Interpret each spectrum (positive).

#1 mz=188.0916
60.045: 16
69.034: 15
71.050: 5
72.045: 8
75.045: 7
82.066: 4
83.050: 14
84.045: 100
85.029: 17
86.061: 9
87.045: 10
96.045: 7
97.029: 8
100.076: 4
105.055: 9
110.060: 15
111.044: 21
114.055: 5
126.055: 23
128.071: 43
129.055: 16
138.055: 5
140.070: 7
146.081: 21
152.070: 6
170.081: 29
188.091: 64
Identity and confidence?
The ion is C8H14NO4+. Possibly formed in the source. Estimated probability 1.00. RT = 1.2 min.
Assigned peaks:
  60.045: C2H6NO+ (C6H8O3 lost)
  69.034: C4H5O+ (C4H9NO3 lost)
  71.050: C4H7O+ (C4H7NO3 lost)
  72.045: C3H6NO+ (C5H8O3 lost)
  75.045: C3H7O2+ (C5H7NO2 lost)
  82.066: C5H8N+ (C3H6O4 lost)
  83.050: C5H7O+ (C3H7NO3 lost)
  84.045: C4H6NO+ (C4H8O3 lost)
  85.029: C4H5O2+ (C4H9NO2 lost)
  86.061: C4H8NO+ (C4H6O3 lost)
  87.045: C4H7O2+ (C4H7NO2 lost)
  96.045: C5H6NO+ (C3H8O3 lost)
  97.029: C5H5O2+ (C3H9NO2 lost)
  100.076: C5H10NO+ (C3H4O3 lost)
  105.055: C4H9O3+ (C4H5NO lost)
  110.060: C6H8NO+ (C2H6O3 lost)
  111.044: C6H7O2+ (C2H7NO2 lost)
  114.055: C5H8NO2+ (C3H6O2 lost)
  126.055: C6H8NO2+ (C2H6O2 lost)
  128.071: C6H10NO2+ (C2H4O2 lost)
  129.055: C6H9O3+ (C2H5NO lost)
  138.055: C7H8NO2+ (CH6O2 lost)
  140.070: C7H10NO2+ (CH4O2 lost)
  146.081: C6H12NO3+ (C2H2O lost)
  152.070: C8H10NO2+ (2 H2O lost)
  170.081: C8H12NO3+ (H2O lost)
  188.091: C8H14NO4+ (precursor)

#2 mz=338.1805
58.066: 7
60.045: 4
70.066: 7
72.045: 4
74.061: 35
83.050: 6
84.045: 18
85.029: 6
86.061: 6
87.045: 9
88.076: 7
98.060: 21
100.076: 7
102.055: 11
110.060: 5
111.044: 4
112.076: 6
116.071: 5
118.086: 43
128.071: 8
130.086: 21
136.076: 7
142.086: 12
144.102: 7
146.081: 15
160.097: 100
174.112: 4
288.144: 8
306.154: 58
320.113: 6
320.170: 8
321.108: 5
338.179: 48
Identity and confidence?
Ion C14H28NO8+, likely [M+H]+ of C14H27NO8; structure open. Class: Organooxygen compounds. Estimated probability 0.96. RT = 1.3 min.
Assigned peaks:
  58.066: C3H8N+
  60.045: C2H6NO+
  70.066: C4H8N+
  72.045: C3H6NO+
  74.061: C3H8NO+
  83.050: C5H7O+
  84.045: C4H6NO+
  85.029: C4H5O2+
  86.061: C4H8NO+
  87.045: C4H7O2+
  88.076: C4H10NO+
  98.060: C5H8NO+
  100.076: C5H10NO+
  102.055: C4H8NO2+
  110.060: C6H8NO+
  111.044: C6H7O2+
  112.076: C6H10NO+
  116.071: C5H10NO2+
  118.086: C5H12NO2+
  128.071: C6H10NO2+
  130.086: C6H12NO2+
  136.076: C8H10NO+
  142.086: C7H12NO2+ (C7H16O6 lost)
  144.102: C7H14NO2+ (C7H14O6 lost)
  146.081: C6H12NO3+ (C8H16O5 lost)
  160.097: C7H14NO3+ (C7H14O5 lost)
  174.112: C8H16NO3+ (C6H12O5 lost)
  306.154: C13H24NO7+ (CH4O lost)
  338.179: C14H28NO8+ (precursor)

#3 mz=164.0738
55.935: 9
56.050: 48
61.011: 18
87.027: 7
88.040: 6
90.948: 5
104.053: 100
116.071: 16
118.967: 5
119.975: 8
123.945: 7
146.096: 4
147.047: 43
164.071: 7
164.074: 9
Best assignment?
C6H13NO2S, seen as [M+H]+. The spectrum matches Methionine methyl ester, C(N)(CCSC)C(=O)OC (MSI level 2). RT = 1.3 min.
Assigned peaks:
  56.050: C3H6N+ (C3H8O2S lost)
  61.011: C2H5S+ (C4H9NO2 lost)
  87.027: C4H7S+ (C2H7NO2 lost)
  88.040: C3H6NO2+ (C3H8S lost)
  104.053: C4H10NS+ (C2H4O2 lost)
  116.071: C5H10NO2+ (CH4S lost)
  147.047: C6H11O2S+ (NH3 lost)
  164.074: C6H14NO2S+ (precursor)

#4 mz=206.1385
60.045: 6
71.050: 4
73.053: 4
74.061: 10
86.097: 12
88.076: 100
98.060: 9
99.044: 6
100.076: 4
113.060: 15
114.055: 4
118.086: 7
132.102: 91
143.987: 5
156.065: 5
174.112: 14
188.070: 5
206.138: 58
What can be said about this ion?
The ion is C9H20NO4+. Estimated probability 0.99. RT = 1.3 min.
Assigned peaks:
  60.045: C2H6NO+ (C7H14O3 lost)
  71.050: C4H7O+ (C5H13NO3 lost)
  74.061: C3H8NO+ (C6H12O3 lost)
  86.097: C5H12N+ (C4H8O4 lost)
  88.076: C4H10NO+ (C5H10O3 lost)
  98.060: C5H8NO+ (C4H12O3 lost)
  99.044: C5H7O2+ (C4H13NO2 lost)
  100.076: C5H10NO+ (C4H10O3 lost)
  113.060: C6H9O2+ (C3H11NO2 lost)
  118.086: C5H12NO2+ (C4H8O2 lost)
  132.102: C6H14NO2+ (C3H6O2 lost)
  174.112: C8H16NO3+ (CH4O lost)
  206.138: C9H20NO4+ (precursor)

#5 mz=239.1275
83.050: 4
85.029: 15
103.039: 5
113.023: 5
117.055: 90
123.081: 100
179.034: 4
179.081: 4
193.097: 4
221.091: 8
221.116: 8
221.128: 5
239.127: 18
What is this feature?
Ion C13H19O4+, likely [M+H]+ of C13H18O4; structure open. Estimated probability 0.84. RT = 1.3 min.
Assigned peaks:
  83.050: C5H7O+ (C8H12O3 lost)
  85.029: C4H5O2+ (C9H14O2 lost)
  103.039: C4H7O3+ (C9H12O lost)
  113.023: C5H5O3+ (C8H14O lost)
  117.055: C5H9O3+ (C8H10O lost)
  123.081: C8H11O+ (C5H8O3 lost)
  239.127: C13H19O4+ (precursor)

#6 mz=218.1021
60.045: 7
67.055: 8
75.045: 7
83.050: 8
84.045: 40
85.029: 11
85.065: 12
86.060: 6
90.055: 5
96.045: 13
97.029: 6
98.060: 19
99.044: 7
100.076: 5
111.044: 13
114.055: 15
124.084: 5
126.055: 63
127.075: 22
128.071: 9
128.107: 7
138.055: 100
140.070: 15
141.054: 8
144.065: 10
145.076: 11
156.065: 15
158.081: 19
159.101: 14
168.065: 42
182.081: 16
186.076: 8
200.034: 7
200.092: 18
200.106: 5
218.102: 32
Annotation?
The ion is C9H16NO5+. Possibly formed in the source. Estimated probability 1.00. RT = 1.3 min.
Assigned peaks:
  60.045: C2H6NO+ (C7H10O4 lost)
  67.055: C5H7+ (C4H9NO5 lost)
  75.045: C3H7O2+ (C6H9NO3 lost)
  83.050: C5H7O+ (C4H9NO4 lost)
  84.045: C4H6NO+ (C5H10O4 lost)
  85.029: C4H5O2+ (C5H11NO3 lost)
  85.065: C5H9O+ (C4H7NO4 lost)
  86.060: C4H8NO+ (C5H8O4 lost)
  90.055: C3H8NO2+ (C6H8O3 lost)
  96.045: C5H6NO+ (C4H10O4 lost)
  97.029: C5H5O2+ (C4H11NO3 lost)
  98.060: C5H8NO+ (C4H8O4 lost)
  99.044: C5H7O2+ (C4H9NO3 lost)
  100.076: C5H10NO+ (C4H6O4 lost)
  111.044: C6H7O2+ (C3H9NO3 lost)
  114.055: C5H8NO2+ (C4H8O3 lost)
  126.055: C6H8NO2+ (C3H8O3 lost)
  127.075: C7H11O2+ (C2H5NO3 lost)
  128.071: C6H10NO2+ (C3H6O3 lost)
  128.107: C7H14NO+ (C2H2O4 lost)
  138.055: C7H8NO2+ (C2H8O3 lost)
  140.070: C7H10NO2+ (C2H6O3 lost)
  141.054: C7H9O3+ (C2H7NO2 lost)
  144.065: C6H10NO3+ (C3H6O2 lost)
  156.065: C7H10NO3+ (C2H6O2 lost)
  158.081: C7H12NO3+ (C2H4O2 lost)
  159.101: C8H15O3+ (CHNO2 lost)
  168.065: C8H10NO3+ (CH6O2 lost)
  182.081: C9H12NO3+ (2 H2O lost)
  186.076: C8H12NO4+ (CH4O lost)
  200.092: C9H14NO4+ (H2O lost)
  218.102: C9H16NO5+ (precursor)

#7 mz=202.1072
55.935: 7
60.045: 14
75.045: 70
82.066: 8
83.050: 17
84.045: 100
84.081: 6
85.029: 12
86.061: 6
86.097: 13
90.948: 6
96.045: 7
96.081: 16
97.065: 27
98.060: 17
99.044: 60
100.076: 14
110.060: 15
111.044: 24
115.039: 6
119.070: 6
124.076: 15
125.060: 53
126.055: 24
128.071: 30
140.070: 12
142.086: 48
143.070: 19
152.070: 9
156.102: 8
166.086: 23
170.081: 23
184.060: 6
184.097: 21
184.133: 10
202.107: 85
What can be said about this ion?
No confident match or formula. RT = 1.4 min

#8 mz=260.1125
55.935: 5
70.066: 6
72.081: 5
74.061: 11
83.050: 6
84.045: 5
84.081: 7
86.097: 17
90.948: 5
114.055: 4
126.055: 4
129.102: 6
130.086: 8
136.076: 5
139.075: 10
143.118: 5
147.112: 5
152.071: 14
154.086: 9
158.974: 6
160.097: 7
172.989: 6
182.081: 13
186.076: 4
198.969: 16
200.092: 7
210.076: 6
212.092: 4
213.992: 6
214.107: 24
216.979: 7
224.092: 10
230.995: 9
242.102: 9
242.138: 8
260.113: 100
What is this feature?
The ion is C11H18NO6+. Estimated probability 0.99. RT = 1.4 min.
Assigned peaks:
  70.066: C4H8N+ (C7H10O6 lost)
  72.081: C4H10N+ (C7H8O6 lost)
  74.061: C3H8NO+ (C8H10O5 lost)
  83.050: C5H7O+ (C6H11NO5 lost)
  84.045: C4H6NO+ (C7H12O5 lost)
  84.081: C5H10N+ (C6H8O6 lost)
  86.097: C5H12N+ (C6H6O6 lost)
  114.055: C5H8NO2+ (C6H10O4 lost)
  126.055: C6H8NO2+ (C5H10O4 lost)
  130.086: C6H12NO2+ (C5H6O4 lost)
  136.076: C8H10NO+ (C3H8O5 lost)
  139.075: C8H11O2+ (C3H7NO4 lost)
  152.071: C8H10NO2+ (C3H8O4 lost)
  154.086: C8H12NO2+ (C3H6O4 lost)
  160.097: C7H14NO3+ (C4H4O3 lost)
  182.081: C9H12NO3+ (C2H6O3 lost)
  186.076: C8H12NO4+ (C3H6O2 lost)
  200.092: C9H14NO4+ (C2H4O2 lost)
  210.076: C10H12NO4+ (CH6O2 lost)
  212.092: C10H14NO4+ (CH4O2 lost)
  214.107: C10H16NO4+ (CH2O2 lost)
  224.092: C11H14NO4+ (2 H2O lost)
  242.102: C11H16NO5+ (H2O lost)
  260.113: C11H18NO6+ (precursor)

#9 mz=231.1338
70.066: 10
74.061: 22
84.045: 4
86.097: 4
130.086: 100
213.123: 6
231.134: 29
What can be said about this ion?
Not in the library, but it fragments like H-thr-pro-oh (CC(O)C(N)C(=O)N1CCCC1C(=O)O) offset by +14.0157 = +CH2. 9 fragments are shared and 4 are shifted. Ion C10H19N2O4+, neutral C10H18N2O4. The link is tentative. RT = 1.4 min.
Assigned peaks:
  70.066: C4H8N+ (C6H11NO4 lost)
  74.061: C3H8NO+ (C7H11NO3 lost)
  84.045: C4H6NO+ (C6H13NO3 lost)
  86.097: C5H12N+ (C5H7NO4 lost)
  130.086: C6H12NO2+ (C4H7NO2 lost)
  213.123: C10H17N2O3+ (H2O lost)
  231.134: C10H19N2O4+ (precursor)

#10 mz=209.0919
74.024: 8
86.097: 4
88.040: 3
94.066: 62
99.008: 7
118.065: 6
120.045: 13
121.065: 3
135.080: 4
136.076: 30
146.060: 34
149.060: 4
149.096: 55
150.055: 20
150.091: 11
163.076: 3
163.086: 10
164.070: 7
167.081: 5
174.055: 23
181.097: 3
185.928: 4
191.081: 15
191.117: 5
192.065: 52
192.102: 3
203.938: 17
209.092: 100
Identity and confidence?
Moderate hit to Kynurenine, Nc1ccccc1C(=O)CC(N)C(=O)O; C10H12N2O3 as [M+H]+. The formula is firmer than the structure. RT = 1.4 min.
Assigned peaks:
  74.024: C2H4NO2+ (C8H9NO lost)
  88.040: C3H6NO2+ (C7H7NO lost)
  94.066: C6H8N+ (C4H5NO3 lost)
  99.008: C4H3O3+ (C6H10N2 lost)
  118.065: C8H8N+ (C2H5NO3 lost)
  120.045: C7H6NO+ (C3H7NO2 lost)
  136.076: C8H10NO+ (C2H3NO2 lost)
  146.060: C9H8NO+ (CH5NO2 lost)
  150.055: C8H8NO2+ (C2H5NO lost)
  163.086: C9H11N2O+ (CH2O2 lost)
  164.070: C9H10NO2+ (CH3NO lost)
  174.055: C10H8NO2+ (H2O + NH3 lost)
  192.065: C10H10NO3+ (NH3 lost)
  209.092: C10H13N2O3+ (precursor)

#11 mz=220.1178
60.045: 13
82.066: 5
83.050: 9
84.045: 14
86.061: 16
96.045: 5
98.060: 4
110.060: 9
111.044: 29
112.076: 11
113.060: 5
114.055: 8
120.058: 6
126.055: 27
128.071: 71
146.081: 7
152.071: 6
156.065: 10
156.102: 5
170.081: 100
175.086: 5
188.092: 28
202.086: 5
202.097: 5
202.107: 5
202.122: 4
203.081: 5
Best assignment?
Ion C9H18NO5+, likely [M+H]+ of C9H17NO5; structure open. Class: Organooxygen compounds. Estimated probability 0.97. RT = 1.4 min.
Assigned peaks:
  60.045: C2H6NO+ (C7H12O4 lost)
  82.066: C5H8N+ (C4H10O5 lost)
  83.050: C5H7O+ (C4H11NO4 lost)
  84.045: C4H6NO+ (C5H12O4 lost)
  86.061: C4H8NO+ (C5H10O4 lost)
  96.045: C5H6NO+ (C4H12O4 lost)
  98.060: C5H8NO+ (C4H10O4 lost)
  110.060: C6H8NO+ (C3H10O4 lost)
  111.044: C6H7O2+ (C3H11NO3 lost)
  112.076: C6H10NO+ (C3H8O4 lost)
  113.060: C6H9O2+ (C3H9NO3 lost)
  114.055: C5H8NO2+ (C4H10O3 lost)
  126.055: C6H8NO2+ (C3H10O3 lost)
  128.071: C6H10NO2+ (C3H8O3 lost)
  146.081: C6H12NO3+ (C3H6O2 lost)
  152.071: C8H10NO2+ (CH8O3 lost)
  156.065: C7H10NO3+ (C2H8O2 lost)
  156.102: C8H14NO2+ (CH2O2 + H2O lost)
  170.081: C8H12NO3+ (CH6O2 lost)
  188.092: C8H14NO4+ (CH4O lost)
  202.107: C9H16NO4+ (H2O lost)

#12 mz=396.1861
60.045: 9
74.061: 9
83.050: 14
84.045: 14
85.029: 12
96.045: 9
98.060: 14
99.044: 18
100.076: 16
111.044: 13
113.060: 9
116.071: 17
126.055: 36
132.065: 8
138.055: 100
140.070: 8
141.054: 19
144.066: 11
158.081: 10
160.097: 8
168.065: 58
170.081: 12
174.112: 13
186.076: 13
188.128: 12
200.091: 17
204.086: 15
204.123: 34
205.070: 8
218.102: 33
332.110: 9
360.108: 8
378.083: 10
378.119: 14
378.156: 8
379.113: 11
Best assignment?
Ion C16H30NO10+, likely [M+H]+ of C16H29NO10; structure open. Estimated probability 0.94. RT = 1.4 min.
Assigned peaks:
  60.045: C2H6NO+
  74.061: C3H8NO+
  83.050: C5H7O+
  84.045: C4H6NO+
  85.029: C4H5O2+
  96.045: C5H6NO+
  98.060: C5H8NO+
  99.044: C5H7O2+
  100.076: C5H10NO+
  111.044: C6H7O2+
  113.060: C6H9O2+
  116.071: C5H10NO2+
  126.055: C6H8NO2+
  132.065: C5H10NO3+
  138.055: C7H8NO2+
  140.070: C7H10NO2+
  141.054: C7H9O3+
  144.066: C6H10NO3+
  158.081: C7H12NO3+
  160.097: C7H14NO3+
  168.065: C8H10NO3+
  170.081: C8H12NO3+
  174.112: C8H16NO3+
  186.076: C8H12NO4+
  188.128: C9H18NO3+
  200.091: C9H14NO4+ (C7H16O6 lost)
  204.086: C8H14NO5+ (C8H16O5 lost)
  204.123: C9H18NO4+ (C7H12O6 lost)
  205.070: C8H13O6+ (C8H17NO4 lost)
  218.102: C9H16NO5+ (C7H14O5 lost)

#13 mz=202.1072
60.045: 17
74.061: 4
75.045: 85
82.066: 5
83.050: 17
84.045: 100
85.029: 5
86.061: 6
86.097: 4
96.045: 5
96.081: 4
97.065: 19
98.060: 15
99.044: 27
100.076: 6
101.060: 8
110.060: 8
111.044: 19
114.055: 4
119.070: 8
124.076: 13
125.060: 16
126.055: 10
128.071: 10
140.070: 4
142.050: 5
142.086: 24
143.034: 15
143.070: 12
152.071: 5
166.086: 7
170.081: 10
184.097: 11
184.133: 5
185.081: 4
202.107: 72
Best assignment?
Not annotated. RT = 1.5 min

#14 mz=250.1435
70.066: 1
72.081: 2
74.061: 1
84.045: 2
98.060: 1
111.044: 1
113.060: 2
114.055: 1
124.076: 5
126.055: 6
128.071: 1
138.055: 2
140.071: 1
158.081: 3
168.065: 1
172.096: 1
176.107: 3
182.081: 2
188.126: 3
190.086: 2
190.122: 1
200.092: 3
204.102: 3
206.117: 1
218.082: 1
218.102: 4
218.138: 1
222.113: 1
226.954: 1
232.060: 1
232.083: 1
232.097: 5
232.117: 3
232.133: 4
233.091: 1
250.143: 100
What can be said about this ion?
The ion is C14H20NO3+. Estimated probability 0.99. RT = 1.5 min.
Assigned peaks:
  70.066: C4H8N+ (C10H12O3 lost)
  72.081: C4H10N+ (C10H10O3 lost)
  74.061: C3H8NO+ (C11H12O2 lost)
  84.045: C4H6NO+ (C10H14O2 lost)
  98.060: C5H8NO+ (C9H12O2 lost)
  111.044: C6H7O2+ (C8H13NO lost)
  113.060: C6H9O2+ (C8H11NO lost)
  114.055: C5H8NO2+ (C9H12O lost)
  124.076: C7H10NO+ (C7H10O2 lost)
  126.055: C6H8NO2+ (C8H12O lost)
  128.071: C6H10NO2+ (C8H10O lost)
  138.055: C7H8NO2+ (C7H12O lost)
  140.071: C7H10NO2+ (C7H10O lost)
  158.081: C7H12NO3+ (C7H8 lost)
  168.065: C8H10NO3+ (C6H10 lost)
  172.096: C8H14NO3+ (C6H6 lost)
  176.107: C11H14NO+ (C3H6O2 lost)
  182.081: C9H12NO3+ (C5H8 lost)
  190.086: C11H12NO2+ (C3H8O lost)
  204.102: C12H14NO2+ (C2H6O lost)
  206.117: C12H16NO2+ (C2H4O lost)
  222.113: C12H16NO3+ (C2H4 lost)
  232.133: C14H18NO2+ (H2O lost)
  250.143: C14H20NO3+ (precursor)

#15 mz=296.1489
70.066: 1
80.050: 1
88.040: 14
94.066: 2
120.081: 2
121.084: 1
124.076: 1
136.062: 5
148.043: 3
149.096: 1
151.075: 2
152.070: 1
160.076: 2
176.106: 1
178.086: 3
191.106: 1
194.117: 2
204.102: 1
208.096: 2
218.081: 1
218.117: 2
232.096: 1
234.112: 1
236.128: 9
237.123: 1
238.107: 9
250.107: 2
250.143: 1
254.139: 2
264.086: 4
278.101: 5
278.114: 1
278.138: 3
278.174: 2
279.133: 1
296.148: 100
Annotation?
The ion is C15H22NO5+. Estimated probability 0.99. RT = 1.5 min.
Assigned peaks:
  70.066: C4H8N+
  80.050: C5H6N+
  88.040: C3H6NO2+
  94.066: C6H8N+
  120.081: C8H10N+ (C7H12O5 lost)
  124.076: C7H10NO+ (C8H12O4 lost)
  136.062: C4H10NO4+ (C11H12O lost)
  149.096: C10H13O+ (C5H9NO4 lost)
  151.075: C9H11O2+ (C6H11NO3 lost)
  152.070: C8H10NO2+ (C7H12O3 lost)
  160.076: C10H10NO+ (C5H12O4 lost)
  176.106: C11H14NO+ (C4H8O4 lost)
  178.086: C10H12NO2+ (C5H10O3 lost)
  191.106: C12H15O2+ (C3H7NO3 lost)
  194.117: C11H16NO2+ (C4H6O3 lost)
  204.102: C12H14NO2+ (C3H8O3 lost)
  208.096: C11H14NO3+ (C4H8O2 lost)
  218.081: C12H12NO3+ (C3H10O2 lost)
  218.117: C13H16NO2+ (C2H6O3 lost)
  236.128: C13H18NO3+ (C2H4O2 lost)
  238.107: C12H16NO4+ (C3H6O lost)
  254.139: C13H20NO4+ (C2H2O lost)
  296.148: C15H22NO5+ (precursor)

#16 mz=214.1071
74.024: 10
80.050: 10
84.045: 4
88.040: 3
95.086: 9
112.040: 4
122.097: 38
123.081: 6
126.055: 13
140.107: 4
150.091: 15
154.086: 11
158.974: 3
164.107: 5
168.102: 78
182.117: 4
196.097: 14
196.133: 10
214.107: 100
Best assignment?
[M+H]+, C10H15NO4, C=C(C)C1CNC(C(=O)O)C1CC(=O)O, kainic acid [level 2]. RT = 1.5 min.
Assigned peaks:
  74.024: C2H4NO2+ (C8H12O2 lost)
  80.050: C5H6N+ (C5H10O4 lost)
  84.045: C4H6NO+ (C6H10O3 lost)
  88.040: C3H6NO2+ (C7H10O2 lost)
  95.086: C7H11+ (C3H5NO4 lost)
  112.040: C5H6NO2+ (C5H10O2 lost)
  122.097: C8H12N+ (C2H4O4 lost)
  123.081: C8H11O+ (C2H5NO3 lost)
  126.055: C6H8NO2+ (C4H8O2 lost)
  150.091: C9H12NO+ (CH2O2 + H2O lost)
  154.086: C8H12NO2+ (piece *C1C(C(=C)C)CNC1C(=O)O)
  168.102: C9H14NO2+ (CH2O2 lost)
  196.097: C10H14NO3+ (H2O lost)
  214.107: C10H16NO4+ (precursor)

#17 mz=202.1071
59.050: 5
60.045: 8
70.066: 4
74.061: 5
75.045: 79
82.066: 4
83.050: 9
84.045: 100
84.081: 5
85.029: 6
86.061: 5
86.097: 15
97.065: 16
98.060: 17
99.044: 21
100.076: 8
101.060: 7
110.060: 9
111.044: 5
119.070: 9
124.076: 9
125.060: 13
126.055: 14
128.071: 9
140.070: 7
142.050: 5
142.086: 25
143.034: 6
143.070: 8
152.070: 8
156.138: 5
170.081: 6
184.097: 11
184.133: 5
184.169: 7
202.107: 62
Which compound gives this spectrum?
The ion is C9H16NO4+. Estimated probability 1.00. RT = 1.6 min.
Assigned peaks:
  59.050: C3H7O+ (C6H9NO3 lost)
  60.045: C2H6NO+ (C7H10O3 lost)
  70.066: C4H8N+ (C5H8O4 lost)
  74.061: C3H8NO+ (C6H8O3 lost)
  75.045: C3H7O2+ (C6H9NO2 lost)
  82.066: C5H8N+ (C4H8O4 lost)
  83.050: C5H7O+ (C4H9NO3 lost)
  84.045: C4H6NO+ (C5H10O3 lost)
  84.081: C5H10N+ (C4H6O4 lost)
  85.029: C4H5O2+ (C5H11NO2 lost)
  86.061: C4H8NO+ (C5H8O3 lost)
  86.097: C5H12N+ (C4H4O4 lost)
  97.065: C6H9O+ (C3H7NO3 lost)
  98.060: C5H8NO+ (C4H8O3 lost)
  99.044: C5H7O2+ (C4H9NO2 lost)
  100.076: C5H10NO+ (C4H6O3 lost)
  101.060: C5H9O2+ (C4H7NO2 lost)
  110.060: C6H8NO+ (C3H8O3 lost)
  111.044: C6H7O2+ (C3H9NO2 lost)
  119.070: C5H11O3+ (C4H5NO lost)
  124.076: C7H10NO+ (C2H6O3 lost)
  125.060: C7H9O2+ (C2H7NO2 lost)
  126.055: C6H8NO2+ (C3H8O2 lost)
  128.071: C6H10NO2+ (C3H6O2 lost)
  140.070: C7H10NO2+ (C2H6O2 lost)
  142.050: C6H8NO3+ (C3H8O lost)
  142.086: C7H12NO2+ (C2H4O2 lost)
  143.034: C6H7O4+ (C3H9N lost)
  143.070: C7H11O3+ (C2H5NO lost)
  152.070: C8H10NO2+ (CH6O2 lost)
  170.081: C8H12NO3+ (CH4O lost)
  184.097: C9H14NO3+ (H2O lost)
  202.107: C9H16NO4+ (precursor)

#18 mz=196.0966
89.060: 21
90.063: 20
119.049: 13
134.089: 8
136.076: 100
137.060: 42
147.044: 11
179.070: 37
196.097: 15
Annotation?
Neutral formula C10H13NO3 ([M+H]+); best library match Tyrosine methyl ester, SMILES COC(=O)C(N)Cc1ccc(O)cc1. RT = 1.6 min.
Assigned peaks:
  119.049: C8H7O+ (C2H7NO2 lost)
  136.076: C8H10NO+ tyrosine immonium
  137.060: C8H9O2+ (C2H5NO lost)
  147.044: C9H7O2+ (CH7NO lost)
  179.070: C10H11O3+ (NH3 lost)
  196.097: C10H14NO3+ (precursor)

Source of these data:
Source given for the study: environmental samples
Material: algae extract 5% in marine DOM
Extract: PPL solid-phase extraction
Method: laboratory 9
Data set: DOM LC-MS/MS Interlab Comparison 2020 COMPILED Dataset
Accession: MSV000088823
